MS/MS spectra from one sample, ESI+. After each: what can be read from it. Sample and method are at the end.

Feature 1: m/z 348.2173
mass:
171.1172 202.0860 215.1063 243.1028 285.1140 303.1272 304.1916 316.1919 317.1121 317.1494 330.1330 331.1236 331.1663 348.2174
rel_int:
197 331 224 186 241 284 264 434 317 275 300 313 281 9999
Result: Ion formula C20H30NO4+; adduct and structure open. Estimated probability 0.99. Observed at 4.8 min.
Assigned peaks: 348.2174 = precursor; 316.1919 = C19H26NO3+; 304.1916 = C18H26NO3+; 202.0860 = C12H12NO2+; 171.1172 = C13H15+

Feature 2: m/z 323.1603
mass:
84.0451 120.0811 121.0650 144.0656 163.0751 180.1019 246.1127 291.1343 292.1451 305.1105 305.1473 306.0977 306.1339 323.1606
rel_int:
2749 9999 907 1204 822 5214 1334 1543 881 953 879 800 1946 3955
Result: Likely formula C16H22N2O5 ([M+H]+, ion C16H23N2O5+). Likely class: Carboxylic acids and derivatives. Estimated probability 0.94. Observed at 4.6 min.
Chance of each structure for C16H22N2O5 [M+H]+: COC(=O)C(N)CCC(=O)NC(Cc1ccccc1)C(=O)OC (in silico), p=19%; none of these, p=81%
Assigned peaks: 323.1606 = precursor; 306.1339 = C16H20NO5+; 291.1343 = C15H19N2O4+; 246.1127 = C14H16NO3+; 180.1019 = C10H14NO2+; 163.0751 = C10H11O2+; 144.0656 = C6H10NO3+; 121.0650 = C8H9O+; 120.0811 = C8H10N+; 84.0451 = C4H6NO+

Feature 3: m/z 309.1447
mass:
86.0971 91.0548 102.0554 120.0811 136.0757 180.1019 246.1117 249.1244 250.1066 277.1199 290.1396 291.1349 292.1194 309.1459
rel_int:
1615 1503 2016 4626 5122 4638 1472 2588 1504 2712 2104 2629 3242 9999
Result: Likely formula C15H20N2O5 ([M+H]+, ion C15H21N2O5+). Estimated probability 0.99. Observed at 4.6 min.
Chance of each structure for C15H20N2O5 [M+H]+: COC(=O)C(Cc1ccccc1)NC(=O)C(N)CCC(=O)O, p=6%; COC(=O)CC(N)C(=O)NC(Cc1ccccc1)C(=O)OC, p=5%; COC(=O)C(Cc1ccccc1)NC(=O)CCC(N)C(=O)O (in silico), p=3%; none of these, p=86%
Assigned peaks: 309.1459 = precursor; 292.1194 = C15H18NO5+; 291.1349 = C15H19N2O4+; 277.1199 = C14H17N2O4+; 249.1244 = C13H17N2O3+; 180.1019 = C10H14NO2+; 136.0757 = C8H10NO+; 120.0811 = C8H10N+; 102.0554 = C4H8NO2+; 91.0548 = C7H7+; 86.0971 = C5H12N+

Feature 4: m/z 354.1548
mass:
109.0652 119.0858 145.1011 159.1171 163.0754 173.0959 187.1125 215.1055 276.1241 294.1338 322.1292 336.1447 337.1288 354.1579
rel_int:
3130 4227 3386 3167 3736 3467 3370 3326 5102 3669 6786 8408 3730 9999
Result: Ion formula C17H24NO7+; adduct and structure open. Estimated probability 1.00. Observed at 5.0 min.
Assigned peaks: 354.1579 = precursor; 337.1288 = C17H21O7+; 336.1447 = C17H22NO6+; 322.1292 = C16H20NO6+; 294.1338 = C15H20NO5+; 276.1241 = C15H18NO4+; 187.1125 = C13H15O+; 173.0959 = C12H13O+; 163.0754 = C10H11O2+; 159.1171 = C12H15+; 145.1011 = C11H13+; 119.0858 = C9H11+; 109.0652 = C7H9O+

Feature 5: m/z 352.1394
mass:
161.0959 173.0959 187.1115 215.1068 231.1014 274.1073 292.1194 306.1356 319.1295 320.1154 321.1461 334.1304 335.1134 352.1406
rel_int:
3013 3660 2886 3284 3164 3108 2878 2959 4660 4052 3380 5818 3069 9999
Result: Ion formula C17H22NO7+; adduct and structure open. Estimated probability 0.97. Observed at 4.8 min.
Assigned peaks: 352.1406 = precursor; 335.1134 = C17H19O7+; 334.1304 = C17H20NO6+; 306.1356 = C16H20NO5+; 292.1194 = C15H18NO5+; 274.1073 = C15H16NO4+; 231.1014 = C14H15O3+; 215.1068 = C14H15O2+; 187.1115 = C13H15O+; 173.0959 = C12H13O+; 161.0959 = C11H13O+

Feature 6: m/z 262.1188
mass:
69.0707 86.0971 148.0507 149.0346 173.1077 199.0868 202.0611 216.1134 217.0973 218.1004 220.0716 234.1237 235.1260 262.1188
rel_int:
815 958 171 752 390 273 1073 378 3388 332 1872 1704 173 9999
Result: Neutral formula C13H15N3O3 ([M+H]+); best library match Imazapyr, SMILES CC(C)C1(C)N=C(c2ncccc2C(=O)O)NC1=O. Observed at 5.0 min.
Assigned peaks: 262.1188 = precursor; 234.1237 = C12H16N3O2+; 220.0716 = C10H10N3O3+; 217.0973 = C12H13N2O2+; 216.1134 = C12H14N3O+; 202.0611 = C10H8N3O2+; 199.0868 = C12H11N2O+; 173.1077 = C11H13N2+; 149.0346 = C7H5N2O2+; 148.0507 = C7H6N3O+; 86.0971 = C5H12N+; 69.0707 = C5H9+

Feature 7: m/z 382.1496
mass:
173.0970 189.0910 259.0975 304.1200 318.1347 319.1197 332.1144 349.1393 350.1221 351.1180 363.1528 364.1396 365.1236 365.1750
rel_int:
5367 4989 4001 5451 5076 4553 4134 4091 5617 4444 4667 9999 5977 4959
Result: Ion formula C18H24NO8+; adduct and structure open. Estimated probability 1.00. Observed at 4.4 min.
Assigned peaks: 365.1236 = C18H21O8+; 364.1396 = C18H22NO7+; 332.1144 = C17H18NO6+; 319.1197 = C17H19O6+; 318.1347 = C17H20NO5+; 304.1200 = C16H18NO5+; 259.0975 = C15H15O4+; 189.0910 = C12H13O2+; 173.0970 = C12H13O+

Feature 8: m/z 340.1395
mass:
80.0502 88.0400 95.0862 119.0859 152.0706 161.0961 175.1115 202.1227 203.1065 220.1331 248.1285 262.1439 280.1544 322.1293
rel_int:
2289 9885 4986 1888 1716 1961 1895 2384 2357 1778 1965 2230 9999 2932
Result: Ion formula C16H22NO7+; adduct and structure open. Estimated probability 0.99. Observed at 4.6 min.
Assigned peaks: 322.1293 = C16H20NO6+; 262.1439 = C15H20NO3+; 248.1285 = C14H18NO3+; 220.1331 = C13H18NO2+; 203.1065 = C13H15O2+; 202.1227 = C13H16NO+; 175.1115 = C12H15O+; 161.0961 = C11H13O+; 152.0706 = C8H10NO2+; 119.0859 = C9H11+; 95.0862 = C7H11+; 88.0400 = C3H6NO2+; 80.0502 = C5H6N+

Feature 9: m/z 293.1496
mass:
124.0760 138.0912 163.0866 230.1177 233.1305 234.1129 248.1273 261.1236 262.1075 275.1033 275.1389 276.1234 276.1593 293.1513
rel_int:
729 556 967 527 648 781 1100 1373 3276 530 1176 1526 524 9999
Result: Ion formula C15H21N2O4+; adduct and structure open. Estimated probability 0.99. Observed at 4.3 min.
Assigned peaks: 293.1513 = precursor; 276.1234 = C15H18NO4+; 275.1389 = C15H19N2O3+; 262.1075 = C14H16NO4+; 261.1236 = C14H17N2O3+; 234.1129 = C13H16NO3+; 230.1177 = C14H16NO2+; 163.0866 = C9H11N2O+; 138.0912 = C8H12NO+; 124.0760 = C7H10NO+

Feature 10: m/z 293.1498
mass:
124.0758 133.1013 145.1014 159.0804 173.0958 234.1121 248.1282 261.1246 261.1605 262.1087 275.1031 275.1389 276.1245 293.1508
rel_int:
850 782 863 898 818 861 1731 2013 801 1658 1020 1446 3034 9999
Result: Ion formula C15H21N2O4+; adduct and structure open. Estimated probability 0.99. Observed at 4.7 min.
Assigned peaks: 293.1508 = precursor; 276.1245 = C15H18NO4+; 275.1389 = C15H19N2O3+; 262.1087 = C14H16NO4+; 261.1246 = C14H17N2O3+; 248.1282 = C14H18NO3+; 173.0958 = C12H13O+; 159.0804 = C11H11O+; 145.1014 = C11H13+; 124.0758 = C7H10NO+

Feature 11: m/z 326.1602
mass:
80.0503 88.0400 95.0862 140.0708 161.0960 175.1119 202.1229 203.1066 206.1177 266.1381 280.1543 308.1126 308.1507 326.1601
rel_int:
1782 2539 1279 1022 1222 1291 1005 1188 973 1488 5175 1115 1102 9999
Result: Likely formula C16H23NO6 ([M+H]+, ion C16H24NO6+). Likely class: Carboxylic acids and derivatives. Estimated probability 0.94. Observed at 4.2 min.
Chance of each structure for C16H23NO6 [M+H]+: COC(=O)CC1C(C(C)=CC=CC(C)C(=O)O)CNC1C(=O)O (in silico), p=9%; CC(=CC=CC(C)(C)C(=O)O)C1CNC(C(=O)O)C1CC(=O)O, p=6%; COC(=O)C(C)C=CC=C(C)C1CNC(C(=O)O)C1CC(=O)O (in silico), p=3%; none of these, p=82%
Assigned peaks: 326.1601 = precursor; 308.1507 = C16H22NO5+; 280.1543 = C15H22NO4+; 206.1177 = C12H16NO2+; 203.1066 = C13H15O2+; 202.1229 = C13H16NO+; 175.1119 = C12H15O+; 161.0960 = C11H13O+; 140.0708 = C7H10NO2+; 95.0862 = C7H11+; 88.0400 = C3H6NO2+; 80.0503 = C5H6N+

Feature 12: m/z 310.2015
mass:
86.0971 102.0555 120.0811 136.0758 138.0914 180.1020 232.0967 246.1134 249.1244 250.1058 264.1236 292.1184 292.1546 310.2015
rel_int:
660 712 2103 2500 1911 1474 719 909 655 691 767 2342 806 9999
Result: Ion formula C17H28NO4+; adduct and structure open. Estimated probability 0.98. Observed at 4.5 min.
Assigned peaks: 310.2015 = precursor; 180.1020 = C10H14NO2+; 138.0914 = C8H12NO+; 136.0758 = C8H10NO+; 120.0811 = C8H10N+; 102.0555 = C4H8NO2+; 86.0971 = C5H12N+

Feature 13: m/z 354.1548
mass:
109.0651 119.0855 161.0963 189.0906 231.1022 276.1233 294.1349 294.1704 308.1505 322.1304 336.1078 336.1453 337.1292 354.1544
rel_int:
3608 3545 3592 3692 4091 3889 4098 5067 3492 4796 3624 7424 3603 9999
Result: Ion formula C17H24NO7+; adduct and structure open. Estimated probability 0.99. Observed at 4.8 min.
Assigned peaks: 354.1544 = precursor; 337.1292 = C17H21O7+; 336.1453 = C17H22NO6+; 322.1304 = C16H20NO6+; 308.1505 = C16H22NO5+; 294.1349 = C15H20NO5+; 276.1233 = C15H18NO4+; 231.1022 = C14H15O3+; 189.0906 = C12H13O2+; 161.0963 = C11H13O+; 119.0855 = C9H11+; 109.0651 = C7H9O+

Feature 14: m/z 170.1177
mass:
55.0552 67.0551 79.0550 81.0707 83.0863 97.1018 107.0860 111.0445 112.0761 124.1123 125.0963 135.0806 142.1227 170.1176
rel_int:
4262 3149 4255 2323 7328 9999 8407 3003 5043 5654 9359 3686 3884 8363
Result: Ion formula C9H16NO2+; adduct and structure open. Estimated probability 1.00. Observed at 4.2 min.
Chance of each structure for C9H17NO3 [M+H-H2O]+: 9-amino-9-oxononanoic acid, NC(=O)CCCCCCCC(=O)O, p=10%; none of these, p=90%
Assigned peaks: 170.1176 = precursor; 142.1227 = C8H16NO+; 135.0806 = C9H11O+; 125.0963 = C8H13O+; 124.1123 = C8H14N+; 112.0761 = C6H10NO+; 111.0445 = C6H7O2+; 107.0860 = C8H11+; 97.1018 = C7H13+; 83.0863 = C6H11+; 81.0707 = C6H9+; 79.0550 = C6H7+; 67.0551 = C5H7+; 55.0552 = C4H7+

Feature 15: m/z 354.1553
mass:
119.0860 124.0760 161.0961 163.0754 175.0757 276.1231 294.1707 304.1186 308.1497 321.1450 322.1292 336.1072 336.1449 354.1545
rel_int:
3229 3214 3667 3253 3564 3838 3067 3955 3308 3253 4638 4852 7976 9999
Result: Ion formula C17H24NO7+; adduct and structure open. Estimated probability 0.99. Observed at 4.6 min.
Assigned peaks: 354.1545 = precursor; 336.1449 = C17H22NO6+; 322.1292 = C16H20NO6+; 308.1497 = C16H22NO5+; 304.1186 = C16H18NO5+; 276.1231 = C15H18NO4+; 175.0757 = C11H11O2+; 163.0754 = C10H11O2+; 161.0961 = C11H13O+; 124.0760 = C7H10NO+; 119.0860 = C9H11+

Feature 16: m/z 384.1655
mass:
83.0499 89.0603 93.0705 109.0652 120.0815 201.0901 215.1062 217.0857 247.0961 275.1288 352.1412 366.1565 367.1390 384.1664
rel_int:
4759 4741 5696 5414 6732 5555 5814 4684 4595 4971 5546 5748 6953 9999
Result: Ion formula C18H26NO8+; adduct and structure open. Estimated probability 0.99. Observed at 5.0 min.
Assigned peaks: 384.1664 = precursor; 367.1390 = C18H23O8+; 366.1565 = C18H24NO7+; 352.1412 = C17H22NO7+; 275.1288 = C16H19O4+; 217.0857 = C13H13O3+; 109.0652 = C7H9O+; 93.0705 = C7H9+; 89.0603 = C4H9O2+; 83.0499 = C5H7O+

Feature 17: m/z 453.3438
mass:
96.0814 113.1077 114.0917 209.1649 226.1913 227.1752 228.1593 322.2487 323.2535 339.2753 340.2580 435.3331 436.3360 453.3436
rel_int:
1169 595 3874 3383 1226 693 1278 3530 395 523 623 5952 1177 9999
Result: Ion formula C24H45N4O4+; adduct and structure open. Likely class: Lactams. Estimated probability 0.99. Observed at 4.5 min.
Assigned peaks: 453.3436 = precursor; 435.3331 = C24H43N4O3+; 339.2753 = C18H35N4O2+; 322.2487 = C18H32N3O2+; 228.1593 = C12H22NO3+; 227.1752 = C12H23N2O2+; 226.1913 = C12H24N3O+; 209.1649 = C12H21N2O+; 114.0917 = C6H12NO+; 113.1077 = C6H13N2+; 96.0814 = C6H10N+

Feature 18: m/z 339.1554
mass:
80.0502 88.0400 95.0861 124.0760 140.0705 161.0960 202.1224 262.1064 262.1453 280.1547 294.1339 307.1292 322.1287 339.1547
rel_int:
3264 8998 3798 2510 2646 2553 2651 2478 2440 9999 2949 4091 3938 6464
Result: Tentative composition C16H23N2O6+. Estimated probability 0.75. Observed at 4.6 min.
Assigned peaks: 339.1547 = precursor; 322.1287 = C16H20NO6+; 307.1292 = C15H19N2O5+; 294.1339 = C15H20NO5+; 280.1547 = C15H22NO4+; 262.1453 = C15H20NO3+; 202.1224 = C13H16NO+; 161.0960 = C11H13O+; 140.0705 = C7H10NO2+; 124.0760 = C7H10NO+; 95.0861 = C7H11+; 88.0400 = C3H6NO2+; 80.0502 = C5H6N+

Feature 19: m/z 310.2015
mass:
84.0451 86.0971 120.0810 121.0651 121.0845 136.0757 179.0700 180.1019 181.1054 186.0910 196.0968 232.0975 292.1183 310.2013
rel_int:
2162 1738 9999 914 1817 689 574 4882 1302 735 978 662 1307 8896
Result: Ion formula C17H28NO4+; adduct and structure open. Estimated probability 0.99. Observed at 4.3 min.
Assigned peaks: 310.2013 = precursor; 196.0968 = C10H14NO3+; 180.1019 = C10H14NO2+; 179.0700 = C10H11O3+; 136.0757 = C8H10NO+; 121.0651 = C8H9O+; 120.0810 = C8H10N+; 86.0971 = C5H12N+; 84.0451 = C4H6NO+

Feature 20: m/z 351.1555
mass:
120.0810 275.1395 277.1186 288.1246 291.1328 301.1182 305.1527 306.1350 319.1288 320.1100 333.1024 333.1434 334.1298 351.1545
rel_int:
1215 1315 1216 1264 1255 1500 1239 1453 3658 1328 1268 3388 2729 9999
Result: Ion formula C17H23N2O6+; adduct and structure open. Estimated probability 0.97. Observed at 4.4 min.
Assigned peaks: 351.1545 = precursor; 334.1298 = C17H20NO6+; 319.1288 = C16H19N2O5+; 306.1350 = C16H20NO5+; 301.1182 = C16H17N2O4+; 288.1246 = C16H18NO4+; 277.1186 = C14H17N2O4+; 275.1395 = C15H19N2O3+; 120.0810 = C8H10N+

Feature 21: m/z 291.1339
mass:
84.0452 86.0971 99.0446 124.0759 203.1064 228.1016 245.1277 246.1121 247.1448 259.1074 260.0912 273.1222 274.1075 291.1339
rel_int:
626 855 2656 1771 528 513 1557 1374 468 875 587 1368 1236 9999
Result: Ion formula C15H19N2O4+; adduct and structure open. Estimated probability 0.99. Observed at 4.4 min.
Assigned peaks: 291.1339 = precursor; 274.1075 = C15H16NO4+; 247.1448 = C14H19N2O2+; 203.1064 = C13H15O2+; 124.0759 = C7H10NO+; 99.0446 = C5H7O2+; 86.0971 = C5H12N+; 84.0452 = C4H6NO+

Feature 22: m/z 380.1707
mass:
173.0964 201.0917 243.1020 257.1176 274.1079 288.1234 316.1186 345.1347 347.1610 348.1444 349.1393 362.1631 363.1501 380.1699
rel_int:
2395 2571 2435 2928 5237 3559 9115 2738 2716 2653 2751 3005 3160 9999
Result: Ion formula C19H26NO7+; adduct and structure open. Estimated probability 0.98. Observed at 4.9 min.
Assigned peaks: 380.1699 = precursor; 348.1444 = C18H22NO6+; 345.1347 = C19H21O6+; 316.1186 = C17H18NO5+; 288.1234 = C16H18NO4+; 274.1079 = C15H16NO4+; 257.1176 = C16H17O3+; 243.1020 = C15H15O3+; 201.0917 = C13H13O2+; 173.0964 = C12H13O+

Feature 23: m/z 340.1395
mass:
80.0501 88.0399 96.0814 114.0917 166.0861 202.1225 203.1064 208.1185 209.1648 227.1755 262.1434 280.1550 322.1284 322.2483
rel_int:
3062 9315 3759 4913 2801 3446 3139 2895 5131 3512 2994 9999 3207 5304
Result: Likely formula C16H21NO7 ([M+H]+, ion C16H22NO7+). Estimated probability 0.90. Observed at 4.5 min.
Assigned peaks: 322.1284 = C16H20NO6+; 208.1185 = C8H18NO5+; 203.1064 = C13H15O2+; 202.1225 = C13H16NO+; 166.0861 = C9H12NO2+; 114.0917 = C6H12NO+; 96.0814 = C6H10N+; 88.0399 = C3H6NO2+; 80.0501 = C5H6N+

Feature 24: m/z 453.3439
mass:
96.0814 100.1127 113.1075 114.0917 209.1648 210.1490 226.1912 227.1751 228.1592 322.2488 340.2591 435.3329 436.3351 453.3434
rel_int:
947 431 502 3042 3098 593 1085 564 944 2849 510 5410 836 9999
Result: Ion formula C24H45N4O4+; adduct and structure open. Estimated probability 0.99. Observed at 4.7 min.
Assigned peaks: 453.3434 = precursor; 435.3329 = C24H43N4O3+; 322.2488 = C18H32N3O2+; 226.1912 = C12H24N3O+; 210.1490 = C12H20NO2+; 209.1648 = C12H21N2O+; 114.0917 = C6H12NO+; 113.1075 = C6H13N2+; 100.1127 = C6H14N+; 96.0814 = C6H10N+

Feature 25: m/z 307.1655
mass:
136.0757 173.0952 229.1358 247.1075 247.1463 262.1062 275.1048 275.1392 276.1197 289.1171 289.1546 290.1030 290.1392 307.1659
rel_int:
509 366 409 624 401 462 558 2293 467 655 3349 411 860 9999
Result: Ion formula C16H23N2O4+; adduct and structure open. Estimated probability 0.97. Observed at 4.4 min.
Assigned peaks: 307.1659 = precursor; 290.1392 = C16H20NO4+; 289.1546 = C16H21N2O3+; 275.1392 = C15H19N2O3+; 136.0757 = C8H10NO+

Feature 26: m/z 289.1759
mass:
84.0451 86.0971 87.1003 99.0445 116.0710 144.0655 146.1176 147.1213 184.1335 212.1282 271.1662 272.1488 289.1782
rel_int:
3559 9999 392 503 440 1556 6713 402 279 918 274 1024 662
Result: Likely formula C13H24N2O5 ([M+H]+, ion C13H25N2O5+). Estimated probability 1.00. Observed at 4.3 min.
Chance of each structure for C13H24N2O5 [M+H]+: COC(=O)C(N)CCC(=O)NC(CC(C)C)C(=O)OC (in silico), p=13%; none of these, p=87%
Assigned peaks: 289.1782 = precursor; 212.1282 = C11H18NO3+; 146.1176 = C7H16NO2+; 144.0655 = C6H10NO3+; 116.0710 = C5H10NO2+; 99.0445 = C5H7O2+; 86.0971 = C5H12N+; 84.0451 = C4H6NO+

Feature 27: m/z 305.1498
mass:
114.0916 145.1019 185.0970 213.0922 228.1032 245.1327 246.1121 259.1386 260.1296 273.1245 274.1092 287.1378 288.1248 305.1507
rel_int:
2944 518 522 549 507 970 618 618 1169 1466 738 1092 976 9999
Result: Tentative composition C16H21N2O4+. Estimated probability 0.82. Observed at 4.5 min.
Assigned peaks: 305.1507 = precursor; 288.1248 = C16H18NO4+; 274.1092 = C15H16NO4+; 273.1245 = C15H17N2O3+; 260.1296 = C15H18NO3+; 228.1032 = C14H14NO2+; 213.0922 = C14H13O2+; 185.0970 = C13H13O+; 145.1019 = C11H13+; 114.0916 = C6H12NO+

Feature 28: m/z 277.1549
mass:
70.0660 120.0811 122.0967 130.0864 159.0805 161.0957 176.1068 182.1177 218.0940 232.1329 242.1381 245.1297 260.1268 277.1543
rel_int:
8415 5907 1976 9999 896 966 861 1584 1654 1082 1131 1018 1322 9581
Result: Ion formula C15H21N2O3+; adduct and structure open. Estimated probability 1.00. Observed at 4.5 min.
Assigned peaks: 277.1543 = precursor; 245.1297 = C14H17N2O2+; 218.0940 = C13H14O3+•; 182.1177 = C10H16NO2+; 176.1068 = C11H14NO+; 161.0957 = C11H13O+; 159.0805 = C11H11O+; 130.0864 = C6H12NO2+; 122.0967 = C8H12N+; 120.0811 = C8H10N+; 70.0660 = C4H8N+

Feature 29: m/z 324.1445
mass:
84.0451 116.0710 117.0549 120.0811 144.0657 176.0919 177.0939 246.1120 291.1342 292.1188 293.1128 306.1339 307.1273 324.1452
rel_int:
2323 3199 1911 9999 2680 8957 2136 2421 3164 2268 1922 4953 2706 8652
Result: Likely formula C16H21NO6 ([M+H]+, ion C16H22NO6+). Estimated probability 0.93. Observed at 4.3 min.
Assigned peaks: 324.1452 = precursor; 306.1339 = C16H20NO5+; 292.1188 = C15H18NO5+; 176.0919 = C7H14NO4+; 144.0657 = C6H10NO3+; 120.0811 = C8H10N+; 117.0549 = C5H9O3+; 116.0710 = C5H10NO2+; 84.0451 = C4H6NO+

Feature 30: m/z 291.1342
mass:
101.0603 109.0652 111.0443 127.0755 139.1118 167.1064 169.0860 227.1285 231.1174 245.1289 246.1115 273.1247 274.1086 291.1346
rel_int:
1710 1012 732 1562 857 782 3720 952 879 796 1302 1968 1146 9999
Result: Ion formula C15H19N2O4+; adduct and structure open. Possibly formed in the source. Estimated probability 0.99. Observed at 4.6 min.
Assigned peaks: 291.1346 = precursor; 274.1086 = C15H16NO4+; 273.1247 = C15H17N2O3+; 245.1289 = C14H17N2O2+; 169.0860 = C9H13O3+; 167.1064 = C10H15O2+; 139.1118 = C9H15O+; 127.0755 = C7H11O2+; 111.0443 = C6H7O2+; 109.0652 = C7H9O+; 101.0603 = C5H9O2+

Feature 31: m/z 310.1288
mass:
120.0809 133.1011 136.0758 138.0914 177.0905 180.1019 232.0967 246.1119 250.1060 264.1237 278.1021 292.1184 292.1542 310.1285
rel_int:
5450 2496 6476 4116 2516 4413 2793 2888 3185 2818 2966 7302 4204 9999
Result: Ion formula C15H20NO6+; adduct and structure open. Estimated probability 1.00. Observed at 4.6 min.
Assigned peaks: 310.1285 = precursor; 292.1184 = C15H18NO5+; 278.1021 = C14H16NO5+; 264.1237 = C14H18NO4+; 232.0967 = C13H14NO3+; 180.1019 = C10H14NO2+; 138.0914 = C8H12NO+; 136.0758 = C8H10NO+; 120.0809 = C8H10N+

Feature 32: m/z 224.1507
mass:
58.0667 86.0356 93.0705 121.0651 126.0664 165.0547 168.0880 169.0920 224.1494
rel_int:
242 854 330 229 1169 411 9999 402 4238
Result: Likely formula C10H17N5O ([M+H]+, ion C10H18N5O+). Estimated probability 0.98. Observed at 4.9 min.
Chance of each structure for C10H17N5O [M+H]+: CC(C)(C)Nc1nc(NC2CC2)nc(=O)[nH]1, p=49%; C=CCOc1nc(N)nc(NC(C)(C)C)n1 (in silico), p=4%; none of these, p=47%
Assigned peaks: 224.1494 = precursor; 168.0880 = C6H10N5O+; 126.0664 = C5H8N3O+

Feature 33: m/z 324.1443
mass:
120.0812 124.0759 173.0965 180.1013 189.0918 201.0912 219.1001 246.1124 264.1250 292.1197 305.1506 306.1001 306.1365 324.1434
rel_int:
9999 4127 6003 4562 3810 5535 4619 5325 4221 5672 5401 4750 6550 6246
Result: Ion formula C16H22NO6+; adduct and structure open. Estimated probability 1.00. Observed at 4.9 min.
Assigned peaks: 324.1434 = precursor; 292.1197 = C15H18NO5+; 264.1250 = C14H18NO4+; 246.1124 = C14H16NO3+; 201.0912 = C13H13O2+; 189.0918 = C12H13O2+; 173.0965 = C12H13O+; 124.0759 = C7H10NO+; 120.0812 = C8H10N+

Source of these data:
Source given for the study: environmental samples
Study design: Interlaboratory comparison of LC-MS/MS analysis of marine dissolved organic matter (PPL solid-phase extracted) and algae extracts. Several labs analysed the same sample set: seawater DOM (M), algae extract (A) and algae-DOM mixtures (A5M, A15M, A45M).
Material: algae extract 15% in marine DOM
Extract: PPL solid-phase extraction
Method: laboratory 12
Dataset: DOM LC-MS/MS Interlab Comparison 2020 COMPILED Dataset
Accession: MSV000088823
